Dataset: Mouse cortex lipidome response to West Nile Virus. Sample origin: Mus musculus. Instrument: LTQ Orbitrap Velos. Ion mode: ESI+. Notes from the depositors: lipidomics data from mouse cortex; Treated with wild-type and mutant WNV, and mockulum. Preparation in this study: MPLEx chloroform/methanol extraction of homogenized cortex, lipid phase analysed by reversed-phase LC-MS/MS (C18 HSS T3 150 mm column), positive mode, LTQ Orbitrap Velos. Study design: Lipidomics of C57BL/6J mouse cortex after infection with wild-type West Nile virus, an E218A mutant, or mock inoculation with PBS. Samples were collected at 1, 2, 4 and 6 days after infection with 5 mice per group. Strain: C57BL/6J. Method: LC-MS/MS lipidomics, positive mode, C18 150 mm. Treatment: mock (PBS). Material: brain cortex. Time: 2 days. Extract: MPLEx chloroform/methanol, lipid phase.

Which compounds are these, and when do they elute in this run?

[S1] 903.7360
strong (>30%): 903.739 [C57H100NaO6+ (precursor)]
medium (5-30%): 577.518 599.501 621.483 625.517 647.500 [C41H68NaO4+]
weak (<5%): 95.085 [C7H11+] 109.101 [C8H13+] 119.085 121.101 [C9H13+] 123.116 [C9H15+] 135.116 203.179 [C15H23+] 239.236 [C16H31O+] 265.252 [C18H33O+] 313.273 [C19H37O3+] 327.229 [C20H32NaO2+] 339.288 [C21H39O3+]
Result: Ion C57H100NaO6+, likely [M+Na]+ of C57H100O6; structure open. Likely class: Glycerolipids. Eluted at 70.69 min.

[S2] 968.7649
strong (>30%): 91.054 [C7H7+] 93.070 [C7H9+] 95.085 [C7H11+] 105.070 [C8H9+] 107.085 [C8H11+] 117.070 [C9H9+] 119.085 [C9H11+] 121.101 [C9H13+] 131.085 [C10H11+] 133.101 [C10H13+] 145.101 [C11H13+] 147.117 [C11H15+] 203.179 [C15H23+]
medium (5-30%): 109.101 [C8H13+] 129.070 [C10H9+] 143.085 [C11H11+] 157.101 [C12H13+] 171.117 [C13H15+]
Result: Ion C63H102NO6+, likely [M+NH4]+ of C63H98O6; structure open. Likely class: Glycerolipids. Eluted at 68.84 min.

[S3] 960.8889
strong (>30%): 95.085 [C7H11+] 97.101 [C7H13+] 109.101 [C8H13+] 121.101 [C9H13+] 123.116 [C9H15+] 135.116 [C10H15+] 265.252 [C18H33O+] 661.611 [C43H81O4+]
medium (5-30%): 93.070 [C7H9+] 107.085 [C8H11+] 111.117 [C8H15+] 137.132 [C10H17+] 149.132 [C11H17+] 163.148 [C12H19+] 247.241 [C18H31+] 577.517 [C37H69O4+] 603.532 [C39H71O4+] 687.627 [C45H83O4+]
Result: triacylglycerol; TG 58:2; C61H114O6; [M+NH4]+. Only the total of carbons and double bonds is known. Eluted at 73.46 min.

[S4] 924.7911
strong (>30%): 95.085 [C7H11+] 97.101 [C7H13+] 109.101 [C8H13+] 119.085 [C9H11+] 121.101 [C9H13+] 123.116 [C9H15+] 131.085 [C10H11+] 133.101 [C10H13+] 135.117 [C10H15+] 203.179 [C15H23+] 265.252 [C18H33O+] 339.289 [C21H39O3+] 577.518 [C37H69O4+] 578.521 579.524 603.534 [C39H71O4+] 625.516 [C41H69O4+] 651.532 [C43H71O4+]
Result: The ion is C59H106NO6+. Likely class: Glycerolipids. Eluted at 70.57 min.

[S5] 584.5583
strong (>30%): 95.085 [C7H11+] 109.100 [C8H13+] 255.230 [C16H31O2+] 269.247 [C17H33O2+] 283.263 [C18H35O2+] 297.278 [C19H37O2+] 311.294 [C20H39O2+] 325.309 [C21H41O2+] 339.326 [C22H43O2+] 353.340 [C23H45O2+] 367.358 [C24H47O2+]
medium (5-30%): 97.101 [C7H13+] 123.116 [C9H15+] 137.131 229.214 243.230 [C15H31O2+] 251.891 329.226
Result: Ion C36H74NO4+, likely [M+NH4]+ of C36H70O4; structure open. Eluted at 66.34 min.

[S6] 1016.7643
strong (>30%): 91.054 [C7H7+] 93.070 [C7H9+] 95.085 [C7H11+] 105.070 [C8H9+] 107.085 [C8H11+] 117.070 [C9H9+] 119.085 [C9H11+] 121.101 [C9H13+] 129.070 [C10H9+] 131.085 [C10H11+] 133.101 [C10H13+] 143.085 [C11H11+] 145.101 [C11H13+] 147.116 [C11H15+] 159.116 [C12H15+] 171.116 [C13H15+] 203.179 [C15H23+] 385.273 [C25H37O3+]
Result: Ion C67H102NO6+, likely [M+NH4]+ of C67H98O6; structure open. Likely class: Glycerolipids. Eluted at 68.10 min.

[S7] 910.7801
strong (>30%): 565.517 [C36H69O4+]
medium (5-30%): 91.054 [C7H7+] 95.085 [C7H11+] 97.101 [C7H13+] 109.101 [C8H13+] 117.070 [C9H9+] 119.085 [C9H11+] 121.101 [C9H13+] 123.117 [C9H15+] 131.085 [C10H11+] 133.101 [C10H13+] 145.101 [C11H13+] 239.236 [C16H31O+] 253.252 [C17H33O+] 293.225 [C22H29+] 327.288 [C20H39O3+] 623.502 [C41H67O4+] 637.517 [C42H69O4+]
Result: [M+NH4]+ of TG 55:6, C58H100O6 (rule-based lipid annotation). Sum composition; the individual chains are not resolved. Eluted at 70.79 min.

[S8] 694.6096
strong (>30%): 135.080 [C9H11O+] 149.132 [C11H17+] 153.091 [C9H13O2+] 205.122 [C13H17O2+] 219.137 [C14H19O2+] 265.252 [C18H33O+] 457.366 [C30H49O3+]
medium (5-30%): 95.085 [C7H11+] 109.101 [C8H13+] 123.117 [C9H15+] 135.117 [C10H15+] 137.132 [C10H17+] 151.075 [C9H11O2+] 163.148 [C12H19+] 191.106 [C12H15O2+] 191.179 [C14H23+] 205.194 [C15H25+] 247.241 [C18H31+]
Result: Ion C46H80NO3+, likely [M+NH4]+ of C46H76O3; structure open. Likely class: Prenol lipids. Eluted at 70.27 min.
Ranked candidates for C46H76O3 [M+NH4]+: CCCCCCCCCCCCCCCCCC(=O)Oc1cc2c(c(C)c1C)OC(C)(CCC=C(C)CCC=C(C)CCC=C(C)C)CC2 (in silico) 11%; something else 89%

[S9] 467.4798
strong (>30%): 95.086 [C7H11+] 97.101 [C7H13+] 103.075 [C5H11O2+] 109.101 [C8H13+] 117.091 [C6H13O2+] 121.101 [C9H13+] 125.096 [C8H13O+] 135.117 [C10H15+] 139.112 [C9H15O+] 149.132 [C11H17+] 153.127 [C10H17O+] 163.148 [C12H19+] 467.482 [C31H63O2+ (precursor)]
medium (5-30%): 107.085 [C8H11+] 111.080 [C7H11O+] 111.117 [C8H15+] 167.143 [C11H19O+] 229.216 [C14H29O2+]
Result: Tentative composition C31H63O2+. Likely class: Fatty Acyls. Eluted at 66.81 min.

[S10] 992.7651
strong (>30%): 91.054 [C7H7+] 93.070 [C7H9+] 95.085 [C7H11+] 105.070 [C8H9+] 107.085 [C8H11+] 117.070 [C9H9+] 119.085 [C9H11+] 121.101 [C9H13+] 131.085 [C10H11+] 133.101 [C10H13+] 145.101 [C11H13+] 147.116 [C11H15+] 157.101 [C12H13+] 171.116 [C13H15+] 203.179 [C15H23+]
medium (5-30%): 109.101 [C8H13+] 129.070 [C10H9+] 143.085 [C11H11+]
Result: Lipid: TG 62:14 (C65H98O6, [M+NH4]+). Eluted at 68.44 min.
